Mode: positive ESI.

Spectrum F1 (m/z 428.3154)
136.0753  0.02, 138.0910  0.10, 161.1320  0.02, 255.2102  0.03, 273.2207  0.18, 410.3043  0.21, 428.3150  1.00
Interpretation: C27H42NO3+; most likely C27H41NO3 as [M+H]+. No structure assigned. Likely class: Steroids and steroid derivatives. RT 516 s.
Structure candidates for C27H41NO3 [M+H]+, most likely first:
  Cc1cnc(C(C)C2C(O)CC3C4CCC5CC(O)CCC5(C)C4CCC32C)c(O)c1 (in silico): 0.17
  not listed: 0.83
Fragment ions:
  428.3150 C27H42NO3+ (precursor)
  410.3043 C27H40NO2+ (loss of H2O)
  273.2207 C19H29O+
  255.2102 C19H27+
  161.1320 C12H17+
  138.0910 C8H12NO+
  136.0753 C8H10NO+

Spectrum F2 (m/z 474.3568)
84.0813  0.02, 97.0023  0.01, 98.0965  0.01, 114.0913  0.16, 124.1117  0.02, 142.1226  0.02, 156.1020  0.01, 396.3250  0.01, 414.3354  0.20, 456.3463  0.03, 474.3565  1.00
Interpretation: Composition C29H48NO4+; not identified further. Likely class: Steroids and steroid derivatives. RT 527 s.
Fragment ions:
  474.3565 C29H48NO4+ (precursor)
  456.3463 C29H46NO3+ (loss of H2O)
  414.3354 C27H44NO2+ (loss of C2H4O2)
  396.3250 C27H42NO+ (loss of C2H6O3)
  142.1226 C8H16NO+
  124.1117 C8H14N+
  114.0913 C6H12NO+
  98.0965 C6H12N+
  84.0813 C5H10N+

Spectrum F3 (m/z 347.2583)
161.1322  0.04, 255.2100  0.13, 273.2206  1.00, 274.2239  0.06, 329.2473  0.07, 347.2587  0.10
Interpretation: C22H35O3+; most likely C22H34O3 as [M+H]+. No structure assigned. RT 530 s.
Structure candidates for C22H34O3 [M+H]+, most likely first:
  Androstanolone propionate, CCC(=O)OC1CCC2C3CCC4CC(=O)CCC4(C)C3CCC12C: 0.12
  CCC(=O)OC1CCC2(C)C(CCC3C4CCC(=O)C4(C)CCC32)C1: 0.07
  CC1C(=O)OC2CC3C4CCC5CC(O)CCC5(C)C4CCC3(C)C21: 0.05
  CCOC(=O)C1(C)CCCC2(C)C3CCC4(C)CC3(CCC12)CC4=O: 0.04
  not listed: 0.72
Fragment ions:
  347.2587 C22H35O3+ (precursor)
  329.2473 C22H33O2+ (loss of H2O)
  273.2206 C19H29O+ (loss of C3H6O2)
  255.2100 C19H27+ (loss of C3H8O3)
  161.1322 C12H17+

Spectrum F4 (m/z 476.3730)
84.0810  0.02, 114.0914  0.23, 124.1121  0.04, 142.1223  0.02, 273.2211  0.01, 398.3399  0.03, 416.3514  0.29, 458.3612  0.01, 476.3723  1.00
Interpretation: Composition C29H50NO4+; not identified further. Likely class: Steroids and steroid derivatives. RT 541 s.
Fragment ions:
  476.3723 C29H50NO4+ (precursor)
  458.3612 C29H48NO3+ (loss of H2O)
  416.3514 C27H46NO2+ (loss of C2H4O2)
  273.2211 C19H29O+
  142.1223 C8H16NO+
  124.1121 C8H14N+
  114.0914 C6H12NO+
  84.0810 C5H10N+

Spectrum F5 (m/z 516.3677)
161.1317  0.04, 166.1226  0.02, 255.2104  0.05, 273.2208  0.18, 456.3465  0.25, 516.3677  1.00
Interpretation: C31H50NO5+; most likely C31H49NO5 as [M+H]+. No structure assigned. Likely class: Steroids and steroid derivatives. RT 545 s.
Structure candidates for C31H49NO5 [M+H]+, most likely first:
  CC(=O)OC1CC(C)CN(C(C)=O)C12OC1CC3C4CCC5CC(O)CCC5(C)C4CCC3(C)C1C2C (in silico): 0.12
  N-Acetyl-3-desamino-3beta-acetoxy-solanocapsin, CC(=O)OC1CCC2(C)C(CCC3C2CCC2(C)C3CC3OC4(O)CC(C)CN(C(C)=O)C4C(C)C32)C1: 0.09
  CC(=O)OC1CCC2(C)C(CCC3C2CCC2(C)C3CC(OC(C)=O)C2C(C)C2NCC(C)CC2=O)C1: 0.08
  CC(=O)OC1CCC2(C)C(CCC3C2CCC2(C)C3CC3OC4(OCC(C)CC4C(C)=NO)C(C)C32)C1: 0.06
  CC(=O)OC1CCC2(C)C(CCC3C2CCC2(C)C3CC3OC4(NCC(C)CC4OC(C)=O)C(C)C32)C1 (in silico): 0.04
  not listed: 0.61
Fragment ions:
  516.3677 C31H50NO5+ (precursor)
  456.3465 C29H46NO3+ (loss of C2H4O2)
  273.2208 C19H29O+
  255.2104 C19H27+
  166.1226 C10H16NO+
  161.1317 C12H17+

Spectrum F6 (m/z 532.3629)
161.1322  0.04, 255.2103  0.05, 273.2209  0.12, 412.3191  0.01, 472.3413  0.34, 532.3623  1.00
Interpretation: Composition C31H50NO6+; not identified further. Likely class: Steroids and steroid derivatives. RT 547 s.
Fragment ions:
  532.3623 C31H50NO6+ (precursor)
  472.3413 C29H46NO4+ (loss of C2H4O2)
  273.2209 C19H29O+
  255.2103 C19H27+
  161.1322 C12H17+

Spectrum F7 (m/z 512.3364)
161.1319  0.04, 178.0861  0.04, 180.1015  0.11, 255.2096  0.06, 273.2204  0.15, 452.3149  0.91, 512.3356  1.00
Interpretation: Composition C31H46NO5+; not identified further. Likely class: Steroids and steroid derivatives. RT 553 s.
Fragment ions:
  512.3356 C31H46NO5+ (precursor)
  452.3149 C29H42NO3+ (loss of C2H4O2)
  273.2204 C19H29O+
  255.2096 C19H27+
  180.1015 C10H14NO2+
  178.0861 C10H12NO2+
  161.1319 C12H17+

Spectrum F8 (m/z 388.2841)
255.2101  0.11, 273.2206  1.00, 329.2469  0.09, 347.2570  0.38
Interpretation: Composition C24H38NO3+; not identified further. RT 556 s.
Fragment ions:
  347.2570 C22H35O3+ (loss of C2H3N)
  329.2469 C22H33O2+ (loss of C2H5NO)
  273.2206 C19H29O+
  255.2101 C19H27+

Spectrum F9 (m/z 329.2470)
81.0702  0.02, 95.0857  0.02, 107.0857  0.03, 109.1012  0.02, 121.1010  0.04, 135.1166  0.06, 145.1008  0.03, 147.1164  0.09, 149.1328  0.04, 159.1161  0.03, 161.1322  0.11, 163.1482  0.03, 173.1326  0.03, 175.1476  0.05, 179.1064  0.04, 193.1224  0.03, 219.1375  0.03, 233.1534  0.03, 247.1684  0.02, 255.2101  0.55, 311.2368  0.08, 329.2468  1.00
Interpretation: Composition C22H33O2+; not identified further. Likely class: Steroids and steroid derivatives. RT 556 s.
Fragment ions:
  329.2468 C22H33O2+ (precursor)
  311.2368 C22H31O+ (loss of H2O)
  255.2101 C19H27+ (loss of C3H6O2)
  247.1684 C16H23O2+ (loss of C6H10)
  233.1534 C15H21O2+ (loss of C7H12)
  219.1375 C14H19O2+
  193.1224 C12H17O2+
  179.1064 C11H15O2+
  175.1476 C13H19+
  173.1326 C13H17+
  163.1482 C12H19+
  161.1322 C12H17+
  159.1161 C12H15+
  149.1328 C11H17+
  147.1164 C11H15+
  145.1008 C11H13+
  135.1166 C10H15+
  121.1010 C9H13+
  107.0857 C8H11+

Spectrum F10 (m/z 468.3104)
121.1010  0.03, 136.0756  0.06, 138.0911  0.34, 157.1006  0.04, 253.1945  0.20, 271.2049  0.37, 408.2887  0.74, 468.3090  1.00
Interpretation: Composition C29H42NO4+; not identified further. Likely class: Steroids and steroid derivatives. RT 557 s.
Fragment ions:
  468.3090 C29H42NO4+ (precursor)
  408.2887 C27H38NO2+ (loss of C2H4O2)
  271.2049 C19H27O+
  253.1945 C19H25+
  157.1006 C12H13+
  138.0911 C8H12NO+
  136.0756 C8H10NO+
  121.1010 C9H13+

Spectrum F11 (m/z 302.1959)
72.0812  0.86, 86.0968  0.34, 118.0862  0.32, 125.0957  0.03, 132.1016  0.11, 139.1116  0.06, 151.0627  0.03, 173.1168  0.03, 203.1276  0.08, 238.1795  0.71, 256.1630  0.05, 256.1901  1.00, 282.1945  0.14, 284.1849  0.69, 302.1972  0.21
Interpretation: C15H28NO5+; most likely C15H27NO5 as [M+H]+. No structure assigned. RT 562 s.
Structure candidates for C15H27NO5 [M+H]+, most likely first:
  CC(C)C(NC(=O)CCCCCCCCC(=O)O)C(=O)O (in silico): 0.14
  not listed: 0.86
Fragment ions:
  302.1972 C15H28NO5+ (precursor)
  284.1849 C15H26NO4+ (loss of H2O)
  256.1901 C14H26NO3+ (loss of CH2O2)
  238.1795 C14H24NO2+ (loss of CH2O2 + H2O)
  203.1276 C10H19O4+ (loss of C5H9NO)
  139.1116 C9H15O+
  132.1016 C6H14NO2+
  118.0862 C5H12NO2+
  86.0968 C5H12N+
  72.0812 C4H10N+

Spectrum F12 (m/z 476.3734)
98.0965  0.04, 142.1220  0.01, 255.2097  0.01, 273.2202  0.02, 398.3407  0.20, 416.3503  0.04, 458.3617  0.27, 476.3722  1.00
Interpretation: Composition C29H50NO4+; not identified further. Likely class: Steroids and steroid derivatives. RT 562 s.
Fragment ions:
  476.3722 C29H50NO4+ (precursor)
  458.3617 C29H48NO3+ (loss of H2O)
  398.3407 C27H44NO+ (loss of C2H6O3)
  273.2202 C19H29O+
  255.2097 C19H27+
  142.1220 C8H16NO+
  98.0965 C6H12N+

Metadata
Species: Solanum pseudoquina
Mass spectrometer: Q Exactive Plus
Preparation in this study: Herbarium plant material extracted; LC-MS/MS on Q Exactive Plus in positive mode.
Sample: method: positive mode, Q Exactive Plus; material: herbarium plant specimen
Project: RFA Herbarium Solanum samples 2018
Keywords: Solanum, Herbarium
